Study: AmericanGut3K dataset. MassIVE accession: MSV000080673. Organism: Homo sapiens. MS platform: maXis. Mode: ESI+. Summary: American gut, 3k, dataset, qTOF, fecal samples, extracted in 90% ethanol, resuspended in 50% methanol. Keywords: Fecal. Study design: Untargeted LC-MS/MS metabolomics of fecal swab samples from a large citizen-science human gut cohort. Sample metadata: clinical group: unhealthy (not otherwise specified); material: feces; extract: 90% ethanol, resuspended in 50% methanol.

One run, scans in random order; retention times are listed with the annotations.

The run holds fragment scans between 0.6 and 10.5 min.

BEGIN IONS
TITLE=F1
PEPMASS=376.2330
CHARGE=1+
79.055 8 C6H7+
93.070 12 C7H9+
107.084 7
117.918 8
121.101 40 C9H13+
122.927 8
133.102 8 C10H13+
137.098 8
149.094 8
156.174 11 C10H22N+
161.131 74 C12H17+
179.145 28
184.103 7
202.109 10
212.915 7
223.088 8
227.208 8
238.163 10
239.126 8
239.164 82 C14H23O3+
245.156 7
254.995 7
270.169 7 C14H24NO4+
295.861 7
299.185 100 C16H27O5+ loss of C2H7NO2
300.190 16
301.165 15 C15H25O6+ loss of C3H9NO
360.260 8
END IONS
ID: Likely formula C18H30O7 ([M+NH4]+, ion C18H34NO7+). It comes off at 4.6 min.

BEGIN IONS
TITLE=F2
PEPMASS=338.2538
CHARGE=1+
171.138 100 C10H19O2+
172.143 14
321.226 11 C16H33O6+ loss of NH3
END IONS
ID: The ion is C16H36NO6+. Another ion of the same compound would help confirm this. It comes off at 4.8 min.

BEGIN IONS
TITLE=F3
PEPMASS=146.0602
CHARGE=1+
117.057 6 C8H7N+•
118.045 8
118.064 49 C8H8N+ loss of CO
119.068 19
122.015 12
146.059 100 C9H8NO+ (precursor)
END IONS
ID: The ion is C9H8NO+. It comes off at 2.9 min.

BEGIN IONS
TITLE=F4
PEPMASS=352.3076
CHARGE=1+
85.101 7 C6H13+
89.059 19
107.069 7 C4H11O3+
133.085 20
141.167 5
152.146 4
177.114 9
195.122 100 C8H19O5+
196.125 12
215.125 4
293.173 5
308.296 3
323.389 4
335.280 30 C18H39O5+ loss of NH3
336.284 15
END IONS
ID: Likely formula C18H38O5 ([M+NH4]+, ion C18H42NO5+). Likely class: Organooxygen compounds. It comes off at 5.8 min.
Candidates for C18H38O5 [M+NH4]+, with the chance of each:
- 0.49 2-[2-[2-(2-decoxyethoxy)ethoxy]ethoxy]ethanol, CCCCCCCCCCOCCOCCOCCOCCO
- 0.06 2-[2-[2-[2-(2-methylnonoxy)ethoxy]ethoxy]ethoxy]ethanol, CCCCCCCC(C)COCCOCCOCCOCCO
- 0.06 2-[2-[2-[2-(8-methylnonoxy)ethoxy]ethoxy]ethoxy]ethanol, CC(C)CCCCCCCOCCOCCOCCOCCO
- 0.04 2-[2-[2-[2-(2-propylheptoxy)ethoxy]ethoxy]ethoxy]ethanol, CCCCCC(CCC)COCCOCCOCCOCCO
- 0.35 something else

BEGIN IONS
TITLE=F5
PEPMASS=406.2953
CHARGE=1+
93.071 8 C7H9+
145.100 6
146.104 4
147.117 17 C11H15+
149.132 26 C11H17+
157.101 6 C12H13+
197.134 5
209.154 8 C13H21O2+
211.145 5
213.161 8
215.183 6
269.176 8 C15H25O4+
270.181 4
307.241 12 C23H31+ loss of CH9NO4
325.254 53 C23H33O+ loss of CH7NO3
326.258 13
327.224 4
329.198 9
330.203 4
335.237 7 C24H31O+ loss of H9NO3
353.250 8
354.256 8
371.257 100 C24H35O3+ loss of H2O + NH3
372.261 14
373.272 5
389.269 61 C24H37O4+ loss of NH3
390.276 14 C24H38O4+•
406.294 14 C24H40NO4+ (precursor)
END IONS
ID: The ion is C24H40NO4+. Likely class: Steroids and steroid derivatives. It comes off at 5.1 min.

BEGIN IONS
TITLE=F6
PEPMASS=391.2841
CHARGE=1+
119.085 6 C9H11+
133.101 10 C10H13+
135.116 8 C10H15+
145.100 14 C11H13+
147.117 14 C11H15+
157.100 8 C12H13+
159.116 7 C12H15+
161.130 11
173.132 7 C13H17+
175.152 6
185.135 6
187.145 6
199.154 6
213.155 6
215.179 14 C16H23+
227.182 9
309.251 9
319.244 7
327.266 34 C23H35O+ loss of CH2O2 + H2O
328.275 7
337.251 33 C24H33O+ loss of 3 H2O
338.243 6
355.263 59 C24H35O2+ loss of 2 H2O
356.266 20
373.275 100 C24H37O3+ loss of H2O
374.276 17
389.243 19
391.287 36 C24H39O4+ (precursor)
END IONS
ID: The ion is C24H39O4+. Likely class: Steroids and steroid derivatives. It comes off at 4.9 min.
Candidates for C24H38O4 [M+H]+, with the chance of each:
- 0.06 12alpha-hydroxy-3-oxo-5beta-cholan-24-oate, CC(CCC(=O)O)C1CCC2C3CCC4CC(=O)CCC4(C)C3CC(O)C12C
- 0.04 3beta-Hydroxy-11-oxo-5beta-cholan-24-oic Acid, CC(CCC(=O)O)C1CCC2C3CCC4CC(O)CCC4(C)C3C(=O)CC12C
- 0.04 3a,7k-chenodeoxy-cholic-acid, CC(CCC(=O)O)C1CCC2C3C(=O)CC4CC(O)CCC4(C)C3CCC12C
- 0.86 something else

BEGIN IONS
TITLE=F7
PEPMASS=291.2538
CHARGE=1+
85.100 35
89.060 78
107.070 6 C4H11O3+
115.054 7
133.086 16
151.096 100 C6H15O4+
153.100 5
159.045 7
174.977 5
195.020 5
199.099 9
233.149 6
250.048 8
262.150 4
291.253 16 C16H35O4+ (precursor)
END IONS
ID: Likely formula C16H34O4 ([M+H]+, ion C16H35O4+). It comes off at 5.8 min.
Candidates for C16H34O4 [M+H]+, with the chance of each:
- 0.30 2-[2-(2-decoxyethoxy)ethoxy]ethanol, CCCCCCCCCCOCCOCCOCCO
- 0.16 2-[2-[2-(8-methylnonoxy)ethoxy]ethoxy]ethanol, CC(C)CCCCCCCOCCOCCOCCO
- 0.06 2-[2-[2-(7-methylnonoxy)ethoxy]ethoxy]ethanol, CCC(C)CCCCCCOCCOCCOCCO
- 0.06 2-[2-[2-(3-methylnonoxy)ethoxy]ethoxy]ethanol, CCCCCCC(C)CCOCCOCCOCCO
- 0.42 something else

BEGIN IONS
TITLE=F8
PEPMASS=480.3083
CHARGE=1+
81.070 5 C6H9+
97.100 11
109.101 8 C8H13+
157.127 3
173.155 6
175.107 4
177.159 4
193.908 5
265.252 4
267.262 4
290.126 4
308.299 8
337.267 8
339.289 100 C21H39O3+
340.297 25
341.291 8
401.122 5
412.140 4
413.175 4
419.259 19
433.207 5
462.252 6
462.295 18 C23H45NO6P+ loss of H2O
463.294 6
467.355 6
473.190 5
478.342 12
480.308 78 C23H47NO7P+ (precursor)
END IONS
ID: LPE 18:1, C23H46NO7P, [M+H]+; lysophosphatidylethanolamine by its class-specific fragments. Double-bond position and branching are not determined. It comes off at 5.9 min.

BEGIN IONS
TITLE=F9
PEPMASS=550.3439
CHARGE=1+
87.046 10
89.059 61 C4H9O2+
103.039 9 C4H7O3+
133.086 100 C6H13O3+
134.092 12
154.044 4
175.095 8
177.113 43
178.114 12
179.124 4
207.117 5 C16H15+
219.123 4 C10H19O5+
221.137 19 C10H21O5+
223.140 6
269.121 5 C10H21O8+
310.197 5
327.199 6 C14H31O8+
353.210 6
383.217 5
398.243 5
471.271 7
495.242 10
503.301 5
504.306 6
547.326 55
548.291 9
548.339 27
550.344 25
END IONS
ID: Likely formula C23H48O13 ([M+NH4]+, ion C23H52NO13+). Likely class: Organooxygen compounds. It comes off at 2.9 min.
Candidates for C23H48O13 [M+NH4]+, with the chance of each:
- 0.06 OCCOCCOCCOCCOCCOCCOCCOCCOCCOCCOCCOCO (in silico)
- 0.05 OCCOCCOCCOCCOCCOCCOCCOCCOCCOCCOCC(O)CO (in silico)
- 0.89 something else

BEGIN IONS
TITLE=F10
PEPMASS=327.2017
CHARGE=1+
87.044 3
89.059 83 C4H9O2+
90.063 3
107.070 4
133.086 98 C6H13O3+
134.090 9
177.113 41 C8H17O4+
178.114 5
221.139 8 C10H21O5+
239.149 9 C10H23O6+ loss of C4H8O2
283.174 5 C12H27O7+ loss of C2H4O
327.201 100 C14H31O8+ (precursor)
END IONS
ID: The ion is C14H31O8+. It comes off at 2.3 min.

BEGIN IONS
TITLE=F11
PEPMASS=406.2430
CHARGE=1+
83.086 4 C6H11+
93.071 8 C7H9+
107.087 26
108.091 4
121.103 6
133.102 3
149.133 100 C11H17+
150.137 12
165.128 4
167.146 6
189.165 7
209.154 5 C13H21O2+
269.145 4
269.175 8 C15H25O4+
329.197 51 C17H29O6+ loss of C2H7NO2
330.195 11
END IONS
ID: Likely formula C19H32O8 ([M+NH4]+, ion C19H36NO8+). Likely class: Carboxylic acids and derivatives. It comes off at 5.2 min.

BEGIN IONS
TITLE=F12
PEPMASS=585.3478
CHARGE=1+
89.059 36 C4H9O2+
133.086 58 C6H13O3+
166.094 17
177.114 12
188.109 9
197.114 14
199.134 8 C11H19O3+
215.128 100 C11H19O4+
216.129 47
217.159 7 C15H21O+
221.137 12 C10H21O5+
232.130 16
241.148 11
254.150 10 C14H22O4+•
259.150 10
260.164 8
275.081 8
303.181 13 C15H27O6+
347.204 13 C17H31O7+
391.240 7
479.274 8
523.307 12
524.313 9
533.294 8 C26H45O11+ loss of CH8O2
567.334 46 C27H51O12+ loss of H2O
568.348 13
579.339 12
585.343 27 C27H53O13+ (precursor)
END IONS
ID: Likely formula C27H52O13 ([M+H]+, ion C27H53O13+). It comes off at 3.9 min.
Candidates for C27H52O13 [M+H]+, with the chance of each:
- 0.17 O=C(O)CCCCCCCC(=O)OCCOCCOCCOCCOCCOCCOCCOCCOCCO (in silico)
- 0.04 O=C(CCCCCCCC(=O)OCCOCCOCCOCCOCCO)OCCOCCOCCOCCO (in silico)
- 0.79 something else

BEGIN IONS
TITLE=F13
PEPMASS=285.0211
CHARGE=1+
92.052 5
108.044 11 C6H6NO+
130.015 4
156.011 100 C6H6NO2S+ (*S(=O)(=O)c1ccc(N)cc1)
157.013 3
285.021 39 C10H10ClN4O2S+ (precursor)
END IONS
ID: C10H9ClN4O2S, seen as [M+H]+; assigned to Sulfachloropyridazine, Nc1ccc(S(=O)(=O)Nc2ccc(Cl)nn2)cc1. Likely class: Benzene and substituted derivatives. It comes off at 2.8 min.
Candidates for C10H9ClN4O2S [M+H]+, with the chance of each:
- 0.90 Sulfachloropyridazine, Nc1ccc(S(=O)(=O)Nc2ccc(Cl)nn2)cc1
- 0.04 Sulfaclozine, Nc1ccc(S(=O)(=O)Nc2cncc(Cl)n2)cc1
- 0.06 something else

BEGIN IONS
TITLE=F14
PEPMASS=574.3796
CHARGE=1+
89.059 5 C4H9O2+
133.092 5
143.107 100 C8H15O2+
144.110 9
187.133 8 C10H19O3+
237.110 3
260.013 4
265.168 6
297.148 3
319.213 3
336.864 3
459.274 3
557.356 16
558.360 12
570.315 3
574.378 76 C26H56NO12+ (precursor)
END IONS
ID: Likely formula C26H52O12 ([M+NH4]+, ion C26H56NO12+). It comes off at 4.3 min.
Candidates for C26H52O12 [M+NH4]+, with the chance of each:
- 0.50 CCCCCC(=O)OCCOCCOCCOCCOCCOCCOCCOCCOCCOCCO
- 0.50 something else

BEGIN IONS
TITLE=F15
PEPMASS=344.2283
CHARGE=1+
89.059 33 C4H9O2+ (*CCOCCO)
133.086 35 C6H13O3+ (*CCOCCOCCO)
177.112 16 C8H17O4+ (*CCOCCOCCOCCO)
221.137 4
239.150 3
283.177 3
327.201 100 C14H31O8+ loss of NH3
328.205 15
344.228 6 C14H34NO8+ (precursor)
END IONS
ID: C14H30O8, seen as [M+NH4]+; assigned to heptaethylene glycol, OCCOCCOCCOCCOCCOCCOCCO. Likely class: Organooxygen compounds. It comes off at 2.3 min.
Candidates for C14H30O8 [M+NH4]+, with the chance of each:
- 0.97 heptaethylene glycol, OCCOCCOCCOCCOCCOCCOCCO
- 0.03 something else

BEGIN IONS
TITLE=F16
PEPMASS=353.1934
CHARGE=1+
81.066 1
95.084 4
109.099 2
142.074 1
151.146 7
175.096 1 C8H15O4+
189.166 1
197.027 1
201.183 2 C12H25O2+
211.170 3 C13H23O2+
225.019 1
233.151 1 C13H22NaO2+
261.301 1
283.745 2
292.199 1
293.142 5
293.172 23 C15H26NaO4+ loss of C2H4O2
295.173 2
295.206 1
298.753 2
312.280 2
313.184 2
328.723 1
331.194 5
332.200 1
351.178 2
351.213 13
353.193 100 C17H30NaO6+ (precursor)
END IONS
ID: The ion is C17H30NaO6+. It comes off at 5.5 min.
